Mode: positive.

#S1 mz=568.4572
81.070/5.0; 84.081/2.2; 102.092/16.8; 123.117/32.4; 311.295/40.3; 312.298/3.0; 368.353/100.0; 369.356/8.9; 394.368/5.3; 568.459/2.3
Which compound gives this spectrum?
Fragment formulas: 368.353 C23H46NO2+, 311.295 C20H39O2+, 123.117 C9H15+. Composition C33H62NO6+; not identified further. Class: Fatty Acyls. Elutes at 10.8 min.

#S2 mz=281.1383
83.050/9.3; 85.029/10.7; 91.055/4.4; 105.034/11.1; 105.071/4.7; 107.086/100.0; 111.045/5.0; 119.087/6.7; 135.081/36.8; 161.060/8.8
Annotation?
Fragment formulas: 135.081 C9H11O+, 107.086 C8H11+, 105.034 C7H5O+, 85.029 C4H5O2+. Composition C15H21O5+; not identified further. Elutes at 9.7 min.

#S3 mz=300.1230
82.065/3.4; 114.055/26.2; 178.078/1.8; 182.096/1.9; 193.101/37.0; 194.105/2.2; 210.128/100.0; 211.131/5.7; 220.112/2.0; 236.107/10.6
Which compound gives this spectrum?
Assigned ions: 236.107 C16H14NO+, 210.128 C15H16N+, 193.101 C15H13+, 114.055 C5H8NO2+. Likely formula C17H17NO4 ([M+H]+, ion C17H18NO4+). Class: Naphthalenes. Elutes at 10.1 min.

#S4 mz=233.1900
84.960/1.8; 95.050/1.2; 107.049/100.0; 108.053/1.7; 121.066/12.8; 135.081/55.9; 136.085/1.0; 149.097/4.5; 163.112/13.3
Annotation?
Fragments: 163.112 C11H15O+, 149.097 C10H13O+, 135.081 C9H11O+, 121.066 C8H9O+, 107.049 C7H7O+. Composition C16H25O+; not identified further. Elutes at 10.3 min.

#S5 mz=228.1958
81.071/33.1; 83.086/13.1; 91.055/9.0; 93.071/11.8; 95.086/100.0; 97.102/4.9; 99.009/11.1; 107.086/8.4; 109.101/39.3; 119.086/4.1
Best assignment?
Fragment formulas: 109.101 C8H13+, 95.086 C7H11+, 83.086 C6H11+, 81.071 C6H9+. Composition C13H26NO2+; not identified further. Elutes at 9.8 min.

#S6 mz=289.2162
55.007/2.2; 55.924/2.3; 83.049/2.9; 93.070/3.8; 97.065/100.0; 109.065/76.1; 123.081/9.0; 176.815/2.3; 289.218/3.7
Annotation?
Peaks explained: 109.065 C7H9O+, 97.065 C6H9O+. [M+H]+ of Testosterone (C19H28O2); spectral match. CC12CCC(=O)C=C1CCC1C2CCC2(C)C(O)CCC12. Compound class: Lipids and lipid-like molecules / Steroids and steroid derivatives. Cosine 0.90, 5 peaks. Elutes at 9.7 min.

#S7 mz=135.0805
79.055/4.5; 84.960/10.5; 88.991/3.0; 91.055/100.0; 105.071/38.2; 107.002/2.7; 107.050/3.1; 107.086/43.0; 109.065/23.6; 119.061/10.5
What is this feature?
Peaks explained: 107.086 C8H11+, 91.055 C7H7+. Composition C9H11O+; not identified further. Elutes at 9.7 min.
Ranked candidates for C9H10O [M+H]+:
  2,4-Dimethylbenzaldehyde, Cc1ccc(C=O)c(C)c1, p=30%
  3,4-Dimethylbenzaldehyde, Cc1ccc(C=O)cc1C, p=10%
  3,5-Dimethylbenzaldehyde, Cc1cc(C)cc(C=O)c1, p=3%
  something else, p=57%

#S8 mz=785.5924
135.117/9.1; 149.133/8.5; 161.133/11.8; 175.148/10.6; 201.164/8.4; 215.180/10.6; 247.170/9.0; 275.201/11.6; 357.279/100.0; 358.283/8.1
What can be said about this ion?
Fragment formulas: 357.279 C24H37O2+, 275.201 C18H27O2+, 175.148 C13H19+, 161.133 C12H17+. Composition C48H81O8+; not identified further. Class: Steroids and steroid derivatives. Elutes at 10.6 min.
Ranked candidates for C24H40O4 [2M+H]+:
  ChenoDeoxyCholic acid, CC(CCC(=O)O)C1CCC2C3C(O)CC4CC(O)CCC4(C)C3CCC12C, p=19%
  Deoxycholic acid, CC(CCC(=O)O)C1CCC2C3CCC4CC(O)CCC4(C)C3CC(O)C12C, p=6%
  Hyodeoxycholic acid, CC(CCC(=O)O)C1CCC2C3CC(O)C4CC(O)CCC4(C)C3CCC12C, p=5%
  CC(CCC(=O)O)C1CCC2C3CCC4CC(O)CCC4(C)C3C(O)CC12C, p=3%
  1beta,3alpha-Dihydroxy-5beta-cholan-24-oic Acid, CC(CCC(=O)O)C1CCC2C3CCC4CC(O)CC(O)C4(C)C3CCC12C, p=3%
  something else, p=64%

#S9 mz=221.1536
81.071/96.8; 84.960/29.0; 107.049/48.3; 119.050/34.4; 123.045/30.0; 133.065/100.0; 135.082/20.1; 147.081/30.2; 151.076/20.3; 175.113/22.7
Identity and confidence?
Likely formula C14H20O2 ([M+H]+, ion C14H21O2+). Elutes at 10.2 min.
Ranked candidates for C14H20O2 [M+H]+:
  1-(2-ethoxyphenyl)-4-methylpentan-1-one, CCOc1ccccc1C(=O)CCC(C)C, p=8%
  1-(4-ethoxyphenyl)-4-methylpentan-1-one, CCOc1ccc(C(=O)CCC(C)C)cc1, p=8%
  something else, p=84%

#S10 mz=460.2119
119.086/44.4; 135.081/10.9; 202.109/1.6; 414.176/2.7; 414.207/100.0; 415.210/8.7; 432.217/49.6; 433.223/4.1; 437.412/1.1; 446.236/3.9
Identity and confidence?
Assigned ions: 432.217 C27H30NO4+, 414.207 C27H28NO3+, 135.081 C9H11O+, 119.086 C9H11+. C28H30NO5+ fits the precursor and fragments; [M+H]+ of C28H29NO5. Structure not assigned. Elutes at 9.5 min.

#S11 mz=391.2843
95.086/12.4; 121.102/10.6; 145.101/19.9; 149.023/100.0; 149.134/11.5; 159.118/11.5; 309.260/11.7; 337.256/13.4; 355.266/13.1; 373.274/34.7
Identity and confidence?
Peaks explained: 373.274 C24H37O3+, 149.023 C8H5O3+, 145.101 C11H13+, 95.086 C7H11+. Composition C24H39O4+; not identified further. Class: Steroids and steroid derivatives. Elutes at 10.1 min.

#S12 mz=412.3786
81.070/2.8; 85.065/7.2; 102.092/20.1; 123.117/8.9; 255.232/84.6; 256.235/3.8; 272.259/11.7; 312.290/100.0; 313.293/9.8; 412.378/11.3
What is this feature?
Fragments: 312.290 C19H38NO2+, 255.232 C16H31O2+, 102.092 C5H12NO+. Likely formula C25H49NO3 ([M+H]+, ion C25H50NO3+). Class: Fatty Acyls. Elutes at 9.9 min.
Ranked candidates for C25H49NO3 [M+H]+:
  CCCCCCCCCCCCCC(=O)OCCN1C(C)(C)CC(O)CC1(C)C (in silico), p=18%
  something else, p=82%

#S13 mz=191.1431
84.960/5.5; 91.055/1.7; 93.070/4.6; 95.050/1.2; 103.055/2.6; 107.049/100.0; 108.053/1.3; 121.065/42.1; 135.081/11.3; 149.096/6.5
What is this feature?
Fragment formulas: 135.081 C9H11O+, 121.065 C8H9O+, 107.049 C7H7O+. Composition C13H19O+; not identified further. Elutes at 10.8 min.

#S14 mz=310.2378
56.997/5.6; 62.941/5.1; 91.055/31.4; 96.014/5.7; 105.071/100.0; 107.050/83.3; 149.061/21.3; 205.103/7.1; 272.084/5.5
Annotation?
Assigned ions: 149.061 C9H9O2+, 107.050 C7H7O+, 105.071 C8H9+, 91.055 C7H7+, 56.997 C2HO2+. Composition C18H32NO3+; not identified further. Elutes at 10.5 min.

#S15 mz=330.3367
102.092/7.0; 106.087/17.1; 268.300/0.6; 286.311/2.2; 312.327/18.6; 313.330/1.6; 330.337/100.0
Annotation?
Composition C20H44NO2+; not identified further. Class: Fatty Acyls. Elutes at 9.9 min.

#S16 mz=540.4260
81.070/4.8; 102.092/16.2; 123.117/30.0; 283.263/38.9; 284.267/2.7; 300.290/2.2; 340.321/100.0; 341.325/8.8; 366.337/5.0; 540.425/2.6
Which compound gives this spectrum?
Composition C31H58NO6+; not identified further. Elutes at 10.4 min.

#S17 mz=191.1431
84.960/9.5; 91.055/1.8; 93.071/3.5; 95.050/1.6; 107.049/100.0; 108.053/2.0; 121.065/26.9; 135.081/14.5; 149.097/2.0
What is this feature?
Peaks explained: 135.081 C9H11O+, 121.065 C8H9O+, 107.049 C7H7O+. Composition C13H19O+; not identified further. Elutes at 9.7 min.

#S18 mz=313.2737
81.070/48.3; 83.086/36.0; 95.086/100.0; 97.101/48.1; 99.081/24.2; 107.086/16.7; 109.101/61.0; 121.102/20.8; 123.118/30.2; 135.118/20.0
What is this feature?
Main product ions: 109.101 C8H13+, 97.101 C7H13+, 95.086 C7H11+, 81.070 C6H9+. Composition C19H37O3+; not identified further. Elutes at 10.8 min.

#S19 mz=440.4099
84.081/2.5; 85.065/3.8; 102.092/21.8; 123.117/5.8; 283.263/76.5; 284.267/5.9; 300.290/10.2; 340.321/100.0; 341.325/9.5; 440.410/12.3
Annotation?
Main product ions: 340.321 C21H42NO2+, 300.290 C18H38NO2+, 283.263 C18H35O2+, 123.117 C9H15+, 102.092 C5H12NO+. Likely formula C27H53NO3 ([M+H]+, ion C27H54NO3+). Class: Fatty Acyls. Elutes at 10.1 min.
Ranked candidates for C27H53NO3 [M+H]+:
  CCCCCCCCCCCCCCCC(=O)OCCN1C(C)(C)CC(O)CC1(C)C (in silico), p=20%
  something else, p=80%

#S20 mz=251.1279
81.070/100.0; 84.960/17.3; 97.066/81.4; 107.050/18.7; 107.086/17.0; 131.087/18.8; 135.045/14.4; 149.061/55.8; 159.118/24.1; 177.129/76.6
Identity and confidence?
Fragments: 177.129 C12H17O+, 159.118 C12H15+, 149.061 C9H9O2+, 131.087 C10H11+, 97.066 C6H9O+, 81.070 C6H9+. Likely formula C14H18O4 ([M+H]+, ion C14H19O4+). Elutes at 9.5 min.

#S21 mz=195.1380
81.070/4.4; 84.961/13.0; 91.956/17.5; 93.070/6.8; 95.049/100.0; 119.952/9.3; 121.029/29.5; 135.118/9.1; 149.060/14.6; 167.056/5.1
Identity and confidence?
Peaks explained: 135.118 C10H15+, 95.049 C6H7O+. Likely formula C12H18O2 ([M+H]+, ion C12H19O2+). Elutes at 10.7 min.

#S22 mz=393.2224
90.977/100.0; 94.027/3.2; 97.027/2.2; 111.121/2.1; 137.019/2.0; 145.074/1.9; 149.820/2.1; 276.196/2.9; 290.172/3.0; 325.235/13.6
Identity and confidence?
Unassigned. Elutes at 11.0 min.

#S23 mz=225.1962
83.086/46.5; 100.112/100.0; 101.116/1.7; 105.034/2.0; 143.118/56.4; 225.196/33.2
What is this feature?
Main product ions: 143.118 C7H15N2O+, 100.112 C6H14N+. [M+H]+ of C13H24N2O: Dicyclohexylurea, O=C(NC1CCCCC1)NC1CCCCC1. Elutes at 9.5 min.
Ranked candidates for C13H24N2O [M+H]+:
  Dicyclohexylurea, O=C(NC1CCCCC1)NC1CCCCC1, p=98%
  something else, p=2%

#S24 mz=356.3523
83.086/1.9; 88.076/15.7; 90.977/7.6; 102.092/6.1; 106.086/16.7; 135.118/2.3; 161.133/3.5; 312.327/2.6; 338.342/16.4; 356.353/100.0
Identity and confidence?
Peaks explained: 338.342 C22H44NO+, 312.327 C20H42NO+, 161.133 C12H17+, 106.086 C4H12NO2+, 102.092 C5H12NO+, 88.076 C4H10NO+. Composition C22H46NO2+; not identified further. Elutes at 10.0 min.
Ranked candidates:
  n-oleyldiethanolamine, CCCCCCCCC=CCCCCCCCCN(CCO)CCO as [M+H]+, p=49%
  16-cyclohexylhexadecanoic acid, O=C(O)CCCCCCCCCCCCCCCC1CCCCC1 as [M+NH4]+, p=14%
  something else, p=37%

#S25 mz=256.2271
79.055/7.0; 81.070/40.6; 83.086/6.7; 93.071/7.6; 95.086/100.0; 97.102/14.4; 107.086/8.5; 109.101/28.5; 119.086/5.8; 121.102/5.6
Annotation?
Assigned ions: 109.101 C8H13+, 97.102 C7H13+, 95.086 C7H11+, 81.070 C6H9+. Likely formula C15H26O2 ([M+NH4]+, ion C15H30NO2+). Elutes at 9.8 min.

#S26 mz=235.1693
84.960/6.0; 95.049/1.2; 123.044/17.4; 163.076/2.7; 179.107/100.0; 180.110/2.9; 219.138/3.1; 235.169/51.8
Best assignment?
Main product ions: 179.107 C11H15O2+, 123.044 C7H7O2+. [M+H]+ of C15H22O2: 3,5-Ditert-butyl-4-hydroxybenzaldehyde, CC(C)(C)c1cc(C=O)cc(C(C)(C)C)c1O. Elutes at 10.1 min.
Ranked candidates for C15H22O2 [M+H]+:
  3,5-Ditert-butyl-4-hydroxybenzaldehyde, CC(C)(C)c1cc(C=O)cc(C(C)(C)C)c1O, p=91%
  3,5-Di-tert-butylsalicylaldehyde, CC(C)(C)c1cc(C=O)c(O)c(C(C)(C)C)c1, p=5%
  something else, p=4%

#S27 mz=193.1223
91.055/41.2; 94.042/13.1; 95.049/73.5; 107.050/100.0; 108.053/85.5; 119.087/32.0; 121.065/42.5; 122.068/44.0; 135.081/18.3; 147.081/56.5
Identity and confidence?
Fragments: 147.081 C10H11O+, 107.050 C7H7O+, 95.049 C6H7O+. Composition C12H17O2+; not identified further. Elutes at 9.7 min.

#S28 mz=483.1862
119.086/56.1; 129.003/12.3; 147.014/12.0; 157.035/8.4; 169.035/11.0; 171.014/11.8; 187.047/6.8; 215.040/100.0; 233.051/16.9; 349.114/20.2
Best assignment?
Unassigned. Elutes at 9.7 min.

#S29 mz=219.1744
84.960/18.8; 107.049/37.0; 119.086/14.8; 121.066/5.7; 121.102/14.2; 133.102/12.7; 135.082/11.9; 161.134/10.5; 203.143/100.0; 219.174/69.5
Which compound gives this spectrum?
Fragment formulas: 203.143 C14H19O+, 119.086 C9H11+, 107.049 C7H7O+. Composition C15H23O+; not identified further. Elutes at 10.1 min.

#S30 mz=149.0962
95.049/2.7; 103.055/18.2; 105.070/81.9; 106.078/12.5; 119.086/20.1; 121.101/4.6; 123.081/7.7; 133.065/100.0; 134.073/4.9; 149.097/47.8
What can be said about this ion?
Main product ions: 133.065 C9H9O+, 119.086 C9H11+, 105.070 C8H9+, 103.055 C8H7+. Composition C10H13O+; not identified further. Elutes at 9.7 min.

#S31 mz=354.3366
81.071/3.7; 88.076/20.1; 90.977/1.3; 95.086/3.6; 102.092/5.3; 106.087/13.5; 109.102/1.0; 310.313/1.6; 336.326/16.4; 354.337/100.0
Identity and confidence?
Assigned ions: 336.326 C22H42NO+, 88.076 C4H10NO+. Composition C22H44NO2+; not identified further. Elutes at 9.9 min.
Ranked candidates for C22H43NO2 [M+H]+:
  CCCCCC=CCC=CCCCCCCCCN(CCO)CCO, p=24%
  something else, p=76%

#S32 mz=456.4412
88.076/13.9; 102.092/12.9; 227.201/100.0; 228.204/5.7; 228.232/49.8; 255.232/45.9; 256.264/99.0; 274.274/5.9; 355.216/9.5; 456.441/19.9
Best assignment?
Peaks explained: 256.264 C16H34NO+, 255.232 C16H31O2+, 228.232 C14H30NO+, 227.201 C14H27O2+. Ion formula probably C28H58NO3+. Elutes at 10.5 min.

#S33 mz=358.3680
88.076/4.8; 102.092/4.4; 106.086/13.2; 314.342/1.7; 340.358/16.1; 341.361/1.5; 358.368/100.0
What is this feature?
Main product ions: 340.358 C22H46NO+, 314.342 C20H44NO+. Composition C22H48NO2+; not identified further. Elutes at 10.2 min.

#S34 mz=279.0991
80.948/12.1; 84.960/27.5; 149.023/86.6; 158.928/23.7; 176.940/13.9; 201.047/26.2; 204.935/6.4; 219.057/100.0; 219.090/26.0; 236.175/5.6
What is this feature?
No confident match or formula. Elutes at 9.6 min.

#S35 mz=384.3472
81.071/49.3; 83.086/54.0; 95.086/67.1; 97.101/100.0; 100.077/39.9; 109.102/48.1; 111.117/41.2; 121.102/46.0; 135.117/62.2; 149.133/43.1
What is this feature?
Fragment formulas: 135.117 C10H15+, 109.102 C8H13+, 97.101 C7H13+, 95.086 C7H11+, 83.086 C6H11+, 81.071 C6H9+. Likely formula C23H45NO3 ([M+H]+, ion C23H46NO3+). Class: Fatty Acyls. Elutes at 10.7 min.
Ranked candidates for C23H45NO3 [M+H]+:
  23-amino-23-oxotricosanoic acid, NC(=O)CCCCCCCCCCCCCCCCCCCCCC(=O)O, p=13%
  something else, p=87%

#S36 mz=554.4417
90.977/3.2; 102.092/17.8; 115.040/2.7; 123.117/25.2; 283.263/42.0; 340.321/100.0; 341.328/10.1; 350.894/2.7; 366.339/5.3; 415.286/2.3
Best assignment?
Peaks explained: 340.321 C21H42NO2+, 283.263 C18H35O2+, 123.117 C9H15+. Composition C32H60NO6+; not identified further. Class: Fatty Acyls. Elutes at 10.7 min.

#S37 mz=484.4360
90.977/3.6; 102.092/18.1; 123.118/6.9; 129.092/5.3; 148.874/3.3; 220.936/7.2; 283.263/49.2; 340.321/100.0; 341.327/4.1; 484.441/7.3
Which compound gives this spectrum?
Assigned ions: 340.321 C21H42NO2+, 283.263 C18H35O2+, 123.118 C9H15+, 102.092 C5H12NO+. Composition C29H58NO4+; not identified further. Class: Fatty Acyls. Elutes at 10.2 min.

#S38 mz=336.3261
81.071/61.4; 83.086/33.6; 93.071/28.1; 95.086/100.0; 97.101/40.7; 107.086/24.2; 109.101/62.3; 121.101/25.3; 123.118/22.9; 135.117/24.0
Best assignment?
Peaks explained: 109.101 C8H13+, 97.101 C7H13+, 95.086 C7H11+, 93.071 C7H9+, 83.086 C6H11+, 81.071 C6H9+. Likely formula C22H41NO ([M+H]+, ion C22H42NO+). Elutes at 11.1 min.

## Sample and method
MS platform: Thermo Fusion
Run type: standard
Material: metabolite standards
Title: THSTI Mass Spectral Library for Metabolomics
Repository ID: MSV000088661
